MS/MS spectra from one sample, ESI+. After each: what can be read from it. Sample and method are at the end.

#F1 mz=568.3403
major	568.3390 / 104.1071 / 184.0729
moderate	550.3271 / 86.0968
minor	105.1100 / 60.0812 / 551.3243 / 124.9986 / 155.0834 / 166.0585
[M+H]+ of LPC 22:6, C30H50NO7P (rule-based lipid annotation). Elutes at 12.1 min.
Fragment ions: 86.0968 C5H12N+; 104.1071 C5H14NO+; 184.0729 C5H15NO4P+; 550.3271 C30H49NO6P+ loss of H2O; 568.3390 C30H51NO7P+ (precursor)

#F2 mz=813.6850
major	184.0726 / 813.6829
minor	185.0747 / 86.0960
Ion C47H94N2O6P+, likely [M+H]+ of C47H93N2O6P; structure open. (p = 0.97). Elutes at 9.0 min.
Fragment ions: 184.0726 C5H15NO4P+; 813.6829 C47H94N2O6P+ (precursor)

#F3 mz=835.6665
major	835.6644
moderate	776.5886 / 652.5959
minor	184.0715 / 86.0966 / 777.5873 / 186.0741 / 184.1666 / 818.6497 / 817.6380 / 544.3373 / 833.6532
[M+Na]+ of SM 42:2;O2, C47H93N2O6P. (p = 0.95). Elutes at 9.8 min.
Fragment ions: 86.0966 C5H12N+; 776.5886 C44H84NNaO6P+ loss of C3H9N; 777.5873 C43H83N2NaO6P+ loss of C4H10; 835.6644 C47H93N2NaO6P+ (precursor)

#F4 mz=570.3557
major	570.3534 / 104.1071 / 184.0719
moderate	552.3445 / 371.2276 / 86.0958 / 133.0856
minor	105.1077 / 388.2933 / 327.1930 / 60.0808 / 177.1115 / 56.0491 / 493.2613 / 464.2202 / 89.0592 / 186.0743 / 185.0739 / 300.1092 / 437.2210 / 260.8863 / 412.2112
Fragments are those of a lysophosphatidylcholine. Mass fits LPC 22:5, C30H52NO7P, as [M+H]+. Elutes at 12.3 min.
Fragment ions: 86.0958 C5H12N+; 104.1071 C5H14NO+; 184.0719 C5H15NO4P+; 552.3445 C30H51NO6P+ loss of H2O; 570.3534 C30H53NO7P+ (precursor)

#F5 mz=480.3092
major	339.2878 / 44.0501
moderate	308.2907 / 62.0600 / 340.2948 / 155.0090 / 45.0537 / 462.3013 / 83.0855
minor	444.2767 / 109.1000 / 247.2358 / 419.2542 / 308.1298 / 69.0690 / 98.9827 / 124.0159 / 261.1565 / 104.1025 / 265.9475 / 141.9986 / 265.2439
Fragments are those of a lysophosphatidylethanolamine. Mass fits LPE 18:1, C23H46NO7P, as [M+H]+. Elutes at 14.5 min.
Fragment ions: 44.0501 C2H6N+; 62.0600 C2H8NO+; 83.0855 C6H11+; 339.2878 C21H39O3+

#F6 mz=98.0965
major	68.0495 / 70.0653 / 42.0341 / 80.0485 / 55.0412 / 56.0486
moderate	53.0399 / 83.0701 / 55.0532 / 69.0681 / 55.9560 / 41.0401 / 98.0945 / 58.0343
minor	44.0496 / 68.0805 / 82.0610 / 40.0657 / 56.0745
The ion is C6H12N+. (p = 1.00). Elutes at 14.7 min.
Candidates for C6H12N [M]+, with the chance of each: 1-methyl-1-azoniabicyclo[3.1.0]hexane, C[N+]12CCCC1C2 (0.28); 5,5-dimethyl-5-azoniabicyclo[2.1.0]pentane, C[N+]1(C)C2CCC21 (0.13); cyclobutylidene(dimethyl)azanium, C[N+](C)=C1CCC1 (0.04); something else (0.55)
Fragment ions: 42.0341 C2H4N+ loss of C4H8; 55.0532 C4H7+ loss of C2H5N; 56.0486 C3H6N+ loss of C3H6; 68.0495 C4H6N+ loss of C2H6; 70.0653 C4H8N+ loss of C2H4

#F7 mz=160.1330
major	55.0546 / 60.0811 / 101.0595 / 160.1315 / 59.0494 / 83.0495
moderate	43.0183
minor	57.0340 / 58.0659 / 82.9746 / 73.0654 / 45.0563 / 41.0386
The ion is C8H18NO2+. (p = 1.00). Elutes at 11.2 min.
Fragment ions: 43.0183 C2H3O+; 55.0546 C4H7+; 57.0340 C3H5O+; 59.0494 C3H7O+; 60.0811 C3H10N+; 83.0495 C5H7O+ loss of C3H11NO; 101.0595 C5H9O2+ loss of C3H9N; 160.1315 C8H18NO2+ (precursor)

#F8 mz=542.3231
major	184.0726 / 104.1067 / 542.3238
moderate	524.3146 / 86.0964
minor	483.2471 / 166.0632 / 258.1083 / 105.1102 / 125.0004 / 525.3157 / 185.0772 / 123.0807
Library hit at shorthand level: LPC 20:5 | C28H48NO7P | [M+H]+. Elutes at 12.4 min.
Fragment ions: 86.0964 C5H12N+; 104.1067 C5H14NO+; 125.0004 C2H6O4P+; 184.0726 C5H15NO4P+; 258.1083 C8H21NO6P+; 524.3146 C28H47NO6P+ loss of H2O; 542.3238 C28H49NO7P+ (precursor)

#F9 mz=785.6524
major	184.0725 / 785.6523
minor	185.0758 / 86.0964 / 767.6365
[M+H]+ of SM 40:2;O2, C45H89N2O6P. (p = 0.92). Elutes at 10.3 min.
Fragment ions: 184.0725 C5H15NO4P+; 785.6523 C45H90N2O6P+ (precursor)

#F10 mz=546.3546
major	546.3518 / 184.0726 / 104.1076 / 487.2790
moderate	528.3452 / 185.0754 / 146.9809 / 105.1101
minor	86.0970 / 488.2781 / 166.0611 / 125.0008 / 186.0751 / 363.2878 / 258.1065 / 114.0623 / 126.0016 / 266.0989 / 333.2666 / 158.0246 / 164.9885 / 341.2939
The ion is C26H54NNaO7P+. (p = 0.98). Elutes at 9.4 min.
Fragment ions: 86.0970 C5H12N+; 104.1076 C5H14NO+; 146.9809 C2H5NaO4P+; 487.2790 C23H45NaO7P+ loss of C3H9N; 528.3452 C26H52NNaO6P+ loss of H2O; 546.3518 C26H54NNaO7P+ (precursor)

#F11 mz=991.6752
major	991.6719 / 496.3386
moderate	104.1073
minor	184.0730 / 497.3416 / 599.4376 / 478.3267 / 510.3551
The ion is C48H101N2O14P2+. Likely class: Glycerophospholipids. (p = 0.98). Elutes at 12.6 min.
Fragment ions: 104.1073 C5H14NO+; 184.0730 C5H15NO4P+; 478.3267 C24H49NO6P+; 991.6719 C48H101N2O14P2+ (precursor)

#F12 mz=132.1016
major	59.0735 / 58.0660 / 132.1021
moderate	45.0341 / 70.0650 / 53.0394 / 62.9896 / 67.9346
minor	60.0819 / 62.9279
The ion is C6H14NO2+. (p = 1.00). Elutes at 14.8 min.
Candidates, with the chance of each: Alanine betaine, CC(C(=O)[O-])[N+](C)(C)C as [M+H]+ (0.11); (2-methoxy-2-oxoethyl)-trimethylazanium, COC(=O)C[N+](C)(C)C as [M]+ (0.08); something else (0.81)
Fragment ions: 45.0341 C2H5O+ loss of C4H9NO; 53.0394 C4H5+ loss of C2H9NO2; 58.0660 C3H8N+ loss of C3H6O2; 70.0650 C4H8N+ loss of C2H6O2; 132.1021 C6H14NO2+ (precursor)

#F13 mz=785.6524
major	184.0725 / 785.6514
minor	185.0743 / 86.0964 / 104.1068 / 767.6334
Fragments are those of a sphingomyelin. Mass fits SM 40:2;O2, C45H89N2O6P, as [M+H]+. Only the total of carbons and double bonds is known. Elutes at 9.1 min.
Fragment ions: 184.0725 C5H15NO4P+; 785.6514 C45H90N2O6P+ (precursor)

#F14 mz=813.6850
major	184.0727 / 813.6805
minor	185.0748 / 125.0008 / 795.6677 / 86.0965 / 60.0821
SM 42:2;O2, C47H93N2O6P, [M+H]+; sphingomyelin by its class-specific fragments. Elutes at 10.3 min.
Fragment ions: 184.0727 C5H15NO4P+; 813.6805 C47H94N2O6P+ (precursor)

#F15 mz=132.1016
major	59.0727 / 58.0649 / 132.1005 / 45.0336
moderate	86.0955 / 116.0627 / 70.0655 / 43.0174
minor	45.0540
The ion is C6H14NO2+. (p = 1.00). Elutes at 14.2 min.
Candidates, with the chance of each: Alanine betaine, CC(C(=O)[O-])[N+](C)(C)C as [M+H]+ (0.11); (2-methoxy-2-oxoethyl)-trimethylazanium, COC(=O)C[N+](C)(C)C as [M]+ (0.08); something else (0.81)
Fragment ions: 43.0174 C2H3O+ loss of C4H11NO; 45.0336 C2H5O+ loss of C4H9NO; 58.0649 C3H8N+ loss of C3H6O2; 70.0655 C4H8N+ loss of C2H6O2; 86.0955 C5H12N+ loss of CH2O2; 132.1005 C6H14NO2+ (precursor)

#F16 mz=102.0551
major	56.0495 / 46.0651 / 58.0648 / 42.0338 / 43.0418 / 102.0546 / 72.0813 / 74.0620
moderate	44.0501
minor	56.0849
Ion C4H8NO2+, likely [M+H]+ of C4H7NO2; structure open. (p = 0.92). Elutes at 14.4 min.
Candidates for C4H7NO2 [M+H]+, with the chance of each: 3-(dimethylamino)oxiran-2-one, CN(C)C1OC1=O (0.10); 1-methylaziridine-2-carboxylic acid, CN1CC1C(=O)O (0.07); something else (0.83)
Fragment ions: 42.0338 C2H4N+ loss of C2H4O2; 44.0501 C2H6N+ loss of C2H2O2; 46.0651 C2H8N+ loss of C2O2; 56.0495 C3H6N+ loss of CH2O2; 58.0648 C3H8N+ loss of CO2; 102.0546 C4H8NO2+ (precursor)

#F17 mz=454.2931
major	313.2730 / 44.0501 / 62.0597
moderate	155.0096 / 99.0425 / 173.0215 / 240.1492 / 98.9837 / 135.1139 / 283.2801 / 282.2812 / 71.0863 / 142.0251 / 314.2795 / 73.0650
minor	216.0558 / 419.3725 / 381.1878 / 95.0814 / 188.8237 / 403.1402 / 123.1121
Lipid: LPE 16:0 (C21H44NO7P, [M+H]+). Elutes at 14.7 min.
Fragment ions: 44.0501 C2H6N+; 62.0597 C2H8NO+; 71.0863 C5H11+; 73.0650 C4H9O+; 98.9837 H4O4P+; 142.0251 C2H9NO4P+; 155.0096 C3H8O5P+; 173.0215 C3H10O6P+; 313.2730 C19H37O3+

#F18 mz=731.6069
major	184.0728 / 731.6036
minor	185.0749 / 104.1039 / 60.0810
The ion is C41H84N2O6P+. (p = 1.00). Elutes at 8.8 min.
Fragment ions: 184.0728 C5H15NO4P+; 731.6036 C41H84N2O6P+ (precursor)

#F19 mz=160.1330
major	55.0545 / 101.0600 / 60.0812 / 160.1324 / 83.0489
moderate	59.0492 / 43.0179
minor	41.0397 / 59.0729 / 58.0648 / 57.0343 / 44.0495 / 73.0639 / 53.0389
The ion is C8H18NO2+. (p = 1.00). Elutes at 11.8 min.
Fragment ions: 43.0179 C2H3O+; 55.0545 C4H7+; 59.0492 C3H7O+; 60.0812 C3H10N+; 83.0489 C5H7O+ loss of C3H11NO; 101.0600 C5H9O2+ loss of C3H9N; 160.1324 C8H18NO2+ (precursor)

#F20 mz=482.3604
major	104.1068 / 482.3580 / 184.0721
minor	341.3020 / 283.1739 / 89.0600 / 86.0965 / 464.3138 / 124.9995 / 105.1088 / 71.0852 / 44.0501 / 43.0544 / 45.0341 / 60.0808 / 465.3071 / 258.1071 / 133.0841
[M+H]+ of LPC O-16:0, C24H52NO6P; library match, given at the level the spectrum supports. Could also be PC O-16:0. Elutes at 12.7 min.
Fragment ions: 60.0808 C3H10N+; 86.0965 C5H12N+; 104.1068 C5H14NO+; 124.9995 C2H6O4P+; 184.0721 C5H15NO4P+; 482.3580 C24H53NO6P+ (precursor)

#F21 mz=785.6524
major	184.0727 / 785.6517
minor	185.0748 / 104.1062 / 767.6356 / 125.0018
[M+H]+ of SM 40:2;O2, C45H89N2O6P (rule-based lipid annotation). Elutes at 8.6 min.
Fragment ions: 184.0727 C5H15NO4P+; 785.6517 C45H90N2O6P+ (precursor)

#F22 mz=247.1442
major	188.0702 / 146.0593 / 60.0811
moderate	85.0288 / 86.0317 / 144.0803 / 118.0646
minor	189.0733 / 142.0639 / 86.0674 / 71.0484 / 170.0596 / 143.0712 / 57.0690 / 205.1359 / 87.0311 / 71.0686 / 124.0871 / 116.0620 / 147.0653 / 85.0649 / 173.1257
Level 2: Hypaphorine | C14H18N2O2 | [M+H]+ | [N+](C)(C)(C)C(Cc1c[nH]c2ccccc12)C(=O)[O-]. Elutes at 8.2 min.
Fragment ions: 60.0811 C3H10N+ protonated trimethylamine; 118.0646 C8H8N+; 144.0803 C10H10N+; 146.0593 C9H8NO+; 170.0596 C11H8NO+ loss of C3H11NO; 188.0702 C11H10NO2+ loss of C3H9N

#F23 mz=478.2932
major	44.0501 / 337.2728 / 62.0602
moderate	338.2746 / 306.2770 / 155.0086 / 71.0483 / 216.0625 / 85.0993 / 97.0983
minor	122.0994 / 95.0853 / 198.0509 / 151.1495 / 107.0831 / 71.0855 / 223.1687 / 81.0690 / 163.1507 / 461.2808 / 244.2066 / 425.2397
Level 3: LPE 18:2 | C23H44NO7P | [M+H]+. Elutes at 14.6 min.
Fragment ions: 44.0501 C2H6N+; 62.0602 C2H8NO+; 71.0483 C4H7O+; 95.0853 C7H11+; 216.0625 C5H15NO6P+; 306.2770 C20H36NO+; 337.2728 C21H37O3+

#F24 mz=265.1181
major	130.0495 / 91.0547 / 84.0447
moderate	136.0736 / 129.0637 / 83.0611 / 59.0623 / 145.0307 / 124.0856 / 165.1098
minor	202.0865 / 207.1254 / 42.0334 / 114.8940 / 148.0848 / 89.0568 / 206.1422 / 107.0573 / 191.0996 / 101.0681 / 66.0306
Phenylacetylglutamine, C13H16N2O4, [M+H]+, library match (level 2). SMILES N=C(O)CCC(N=C(O)Cc1ccccc1)C(=O)O. Elutes at 13.0 min.
Fragment ions: 83.0611 C4H7N2+; 84.0447 C4H6NO+; 91.0547 C7H7+ benzyl/tropylium; 130.0495 C5H8NO3+

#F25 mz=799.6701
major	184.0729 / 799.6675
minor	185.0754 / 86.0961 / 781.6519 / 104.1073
sphingomyelin; SM 41:2;O2; C46H91N2O6P; [M+H]+. Elutes at 9.9 min.
Fragment ions: 184.0729 C5H15NO4P+; 799.6675 C46H92N2O6P+ (precursor)

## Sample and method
Species: Homo sapiens
Mass spectrometer: 6545 Q-TOF LC/MS
Study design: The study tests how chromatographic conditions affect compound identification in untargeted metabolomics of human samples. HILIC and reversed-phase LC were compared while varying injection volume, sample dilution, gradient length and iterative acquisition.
Run details: dose: 8 uL injection
Dataset: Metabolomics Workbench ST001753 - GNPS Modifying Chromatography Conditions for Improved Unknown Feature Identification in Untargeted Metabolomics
